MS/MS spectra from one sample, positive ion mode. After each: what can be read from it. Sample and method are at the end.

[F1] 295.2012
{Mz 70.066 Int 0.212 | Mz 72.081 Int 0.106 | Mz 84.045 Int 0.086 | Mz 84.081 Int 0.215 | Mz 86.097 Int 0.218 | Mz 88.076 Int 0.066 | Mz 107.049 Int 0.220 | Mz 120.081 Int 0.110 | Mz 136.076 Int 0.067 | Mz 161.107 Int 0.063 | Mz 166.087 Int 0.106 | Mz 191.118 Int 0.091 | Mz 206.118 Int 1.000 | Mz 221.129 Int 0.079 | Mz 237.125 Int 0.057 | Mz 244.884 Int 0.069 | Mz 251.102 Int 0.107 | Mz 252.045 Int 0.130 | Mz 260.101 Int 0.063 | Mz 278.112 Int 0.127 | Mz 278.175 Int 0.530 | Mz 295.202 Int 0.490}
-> Best formula C16H26N2O3 as [M+H]+; not identified further. Eluted at 91 s.
Fragment ions: m/z 70.066 C4H8N+; m/z 72.081 C4H10N+; m/z 84.045 C4H6NO+; m/z 84.081 C5H10N+; m/z 86.097 C5H12N+; m/z 88.076 C4H10NO+; m/z 107.049 C7H7O+; m/z 120.081 C8H10N+; m/z 136.076 C8H10NO+; m/z 161.107 C10H13N2+; m/z 166.087 C9H12NO2+; m/z 191.118 C11H15N2O+; m/z 206.118 C12H16NO2+ (loss of C4H11NO); m/z 221.129 C12H17N2O2+ (loss of C4H10O); m/z 278.175 C16H24NO3+ (loss of NH3); m/z 295.202 C16H27N2O3+ precursor

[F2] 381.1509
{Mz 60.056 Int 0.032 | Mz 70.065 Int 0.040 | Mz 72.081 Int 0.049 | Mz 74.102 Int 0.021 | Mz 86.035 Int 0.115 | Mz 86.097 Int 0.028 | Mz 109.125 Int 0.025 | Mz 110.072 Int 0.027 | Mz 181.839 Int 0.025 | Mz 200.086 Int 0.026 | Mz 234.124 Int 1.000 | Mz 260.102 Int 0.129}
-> Unassigned. Eluted at 106 s.

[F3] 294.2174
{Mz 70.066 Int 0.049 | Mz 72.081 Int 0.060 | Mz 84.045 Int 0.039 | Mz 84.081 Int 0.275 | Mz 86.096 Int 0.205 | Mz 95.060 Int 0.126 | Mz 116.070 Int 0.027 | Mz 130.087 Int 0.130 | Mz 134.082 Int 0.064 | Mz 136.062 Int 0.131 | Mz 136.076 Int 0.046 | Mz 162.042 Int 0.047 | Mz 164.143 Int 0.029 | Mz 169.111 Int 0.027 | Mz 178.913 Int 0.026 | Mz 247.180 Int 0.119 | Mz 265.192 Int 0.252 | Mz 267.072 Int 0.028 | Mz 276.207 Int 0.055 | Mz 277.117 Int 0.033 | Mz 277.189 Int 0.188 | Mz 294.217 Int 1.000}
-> Tentative composition C16H28N3O2+. Eluted at 124 s.
Fragment ions: m/z 70.066 C4H8N+; m/z 72.081 C4H10N+; m/z 84.045 C4H6NO+; m/z 84.081 C5H10N+; m/z 86.096 C5H12N+; m/z 95.060 C5H7N2+; m/z 116.070 C5H10NO2+; m/z 130.087 C6H12NO2+; m/z 136.062 C7H8N2O+•; m/z 136.076 C8H10NO+; m/z 164.143 C11H18N+; m/z 247.180 C15H23N2O+ (loss of CH5NO); m/z 265.192 C15H25N2O2+ (loss of CH3N); m/z 276.207 C16H26N3O+ (loss of H2O); m/z 294.217 C16H28N3O2+ precursor

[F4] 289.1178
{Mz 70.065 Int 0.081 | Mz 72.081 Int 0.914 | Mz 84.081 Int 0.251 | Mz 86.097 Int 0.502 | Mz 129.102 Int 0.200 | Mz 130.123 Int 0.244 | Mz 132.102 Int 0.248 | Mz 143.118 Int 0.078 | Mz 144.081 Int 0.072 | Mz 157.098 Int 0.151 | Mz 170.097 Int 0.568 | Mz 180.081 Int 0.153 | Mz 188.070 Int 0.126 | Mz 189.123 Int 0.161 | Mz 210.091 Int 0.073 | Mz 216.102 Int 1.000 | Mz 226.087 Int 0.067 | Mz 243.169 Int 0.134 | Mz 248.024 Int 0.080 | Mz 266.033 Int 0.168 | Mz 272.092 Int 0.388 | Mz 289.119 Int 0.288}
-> Ion C15H17N2O4+, likely [M+H]+ of C15H16N2O4; structure open. Eluted at 133 s.
Chance of each structure for C15H16N2O4 [M+H]+: O=C(O)CCC1NC(C(=O)O)Cc2c1[nH]c1ccccc21, p=0.48; other, p=0.52
Fragment ions: m/z 70.065 C4H8N+; m/z 72.081 C4H10N+; m/z 84.081 C5H10N+; m/z 86.097 C5H12N+; m/z 144.081 C10H10N+; m/z 157.098 C7H13N2O2+; m/z 170.097 C12H12N+; m/z 180.081 C13H10N+; m/z 188.070 C11H10NO2+; m/z 210.091 C14H12NO+ (loss of CH5NO3); m/z 216.102 C13H14NO2+ (loss of C2H3NO2); m/z 226.087 C14H12NO2+ (loss of CH5NO2); m/z 272.092 C15H14NO4+ (loss of NH3); m/z 289.119 C15H17N2O4+ precursor

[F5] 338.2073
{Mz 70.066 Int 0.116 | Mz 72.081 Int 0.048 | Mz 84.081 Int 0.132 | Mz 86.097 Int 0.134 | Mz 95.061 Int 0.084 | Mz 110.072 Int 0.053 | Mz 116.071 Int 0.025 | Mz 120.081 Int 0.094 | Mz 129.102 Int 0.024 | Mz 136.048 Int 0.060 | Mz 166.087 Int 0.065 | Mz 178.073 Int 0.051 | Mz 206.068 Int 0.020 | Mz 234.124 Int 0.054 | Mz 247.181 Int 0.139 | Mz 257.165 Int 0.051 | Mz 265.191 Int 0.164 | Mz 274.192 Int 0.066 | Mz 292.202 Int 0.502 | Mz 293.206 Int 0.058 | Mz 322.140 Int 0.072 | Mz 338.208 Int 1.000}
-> Tentative composition C17H28N3O4+. Eluted at 134 s.
Fragment ions: m/z 70.066 C4H8N+; m/z 72.081 C4H10N+; m/z 84.081 C5H10N+; m/z 86.097 C5H12N+; m/z 95.061 C5H7N2+; m/z 110.072 C5H8N3+; m/z 116.071 C5H10NO2+; m/z 120.081 C8H10N+; m/z 129.102 C6H13N2O+; m/z 166.087 C9H12NO2+; m/z 178.073 C9H10N2O2+•; m/z 234.124 C12H16N3O2+; m/z 247.181 C15H23N2O+ (loss of C2H5NO3); m/z 257.165 C16H21N2O+ (loss of CH7NO3); m/z 265.191 C15H25N2O2+ (loss of C2H3NO2); m/z 274.192 C16H24N3O+ (loss of CH2O2 + H2O); m/z 292.202 C16H26N3O2+ (loss of CH2O2); m/z 338.208 C17H28N3O4+ precursor

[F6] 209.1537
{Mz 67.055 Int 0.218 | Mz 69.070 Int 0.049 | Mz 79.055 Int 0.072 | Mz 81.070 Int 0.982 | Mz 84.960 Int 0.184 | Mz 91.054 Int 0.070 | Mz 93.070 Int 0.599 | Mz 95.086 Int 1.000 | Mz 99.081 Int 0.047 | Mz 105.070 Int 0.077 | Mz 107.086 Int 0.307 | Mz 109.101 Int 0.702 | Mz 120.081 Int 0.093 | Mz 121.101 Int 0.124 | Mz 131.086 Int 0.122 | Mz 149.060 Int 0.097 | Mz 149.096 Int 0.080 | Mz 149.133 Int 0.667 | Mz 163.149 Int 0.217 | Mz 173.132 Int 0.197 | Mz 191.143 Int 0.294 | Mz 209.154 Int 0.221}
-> Composition C13H21O2+; not identified further. Eluted at 139 s.
Fragment ions: m/z 67.055 C5H7+; m/z 69.070 C5H9+; m/z 79.055 C6H7+; m/z 81.070 C6H9+; m/z 91.054 C7H7+; m/z 93.070 C7H9+; m/z 95.086 C7H11+; m/z 99.081 C6H11O+; m/z 105.070 C8H9+; m/z 107.086 C8H11+; m/z 109.101 C8H13+; m/z 121.101 C9H13+ (loss of C4H8O2); m/z 131.086 C10H11+ (loss of C3H10O2); m/z 149.096 C10H13O+ (loss of C3H8O); m/z 149.133 C11H17+ (loss of C2H4O2); m/z 163.149 C12H19+ (loss of CH2O2); m/z 173.132 C13H17+ (loss of 2 H2O); m/z 191.143 C13H19O+ (loss of H2O); m/z 209.154 C13H21O2+ precursor

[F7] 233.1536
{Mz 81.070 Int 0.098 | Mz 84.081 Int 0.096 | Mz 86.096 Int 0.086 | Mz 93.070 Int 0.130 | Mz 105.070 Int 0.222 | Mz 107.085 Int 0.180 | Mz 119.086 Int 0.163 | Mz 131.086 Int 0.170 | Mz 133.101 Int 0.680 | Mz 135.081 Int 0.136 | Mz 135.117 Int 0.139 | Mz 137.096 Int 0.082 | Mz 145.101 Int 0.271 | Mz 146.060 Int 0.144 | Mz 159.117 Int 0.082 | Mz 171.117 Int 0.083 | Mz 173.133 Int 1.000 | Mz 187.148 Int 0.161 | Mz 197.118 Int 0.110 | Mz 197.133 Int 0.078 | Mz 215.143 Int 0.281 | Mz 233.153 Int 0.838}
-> Composition C15H21O2+; not identified further. Eluted at 140 s.
Fragment ions: m/z 81.070 C6H9+; m/z 93.070 C7H9+; m/z 105.070 C8H9+; m/z 107.085 C8H11+; m/z 119.086 C9H11+; m/z 131.086 C10H11+; m/z 133.101 C10H13+; m/z 135.081 C9H11O+ (loss of C6H10O); m/z 135.117 C10H15+ (loss of C5H6O2); m/z 137.096 C9H13O+ (loss of C6H8O); m/z 145.101 C11H13+ (loss of C4H8O2); m/z 159.117 C12H15+ (loss of C3H6O2); m/z 171.117 C13H15+ (loss of C2H6O2); m/z 173.133 C13H17+ (loss of C2H4O2); m/z 187.148 C14H19+ (loss of CH2O2); m/z 197.133 C15H17+ (loss of 2 H2O); m/z 215.143 C15H19O+ (loss of H2O); m/z 233.153 C15H21O2+ precursor

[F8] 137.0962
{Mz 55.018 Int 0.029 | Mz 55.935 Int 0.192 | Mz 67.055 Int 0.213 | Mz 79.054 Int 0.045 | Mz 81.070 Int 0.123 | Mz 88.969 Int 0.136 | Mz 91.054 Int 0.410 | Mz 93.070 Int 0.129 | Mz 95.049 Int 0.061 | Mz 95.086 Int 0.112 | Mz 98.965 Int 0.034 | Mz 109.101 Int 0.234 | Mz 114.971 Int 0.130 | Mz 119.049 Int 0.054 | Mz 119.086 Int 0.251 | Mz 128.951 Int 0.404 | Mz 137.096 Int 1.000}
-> Composition C9H13O+; not identified further. Eluted at 162 s.
Fragment ions: m/z 55.018 C3H3O+ (loss of C6H10); m/z 67.055 C5H7+ (loss of C4H6O); m/z 79.054 C6H7+ (loss of C3H6O); m/z 81.070 C6H9+ (loss of C3H4O); m/z 91.054 C7H7+ (loss of C2H6O); m/z 93.070 C7H9+ (loss of C2H4O); m/z 95.049 C6H7O+ (loss of C3H6); m/z 95.086 C7H11+ (loss of C2H2O); m/z 109.101 C8H13+ (loss of CO); m/z 119.086 C9H11+ (loss of H2O); m/z 137.096 C9H13O+ precursor
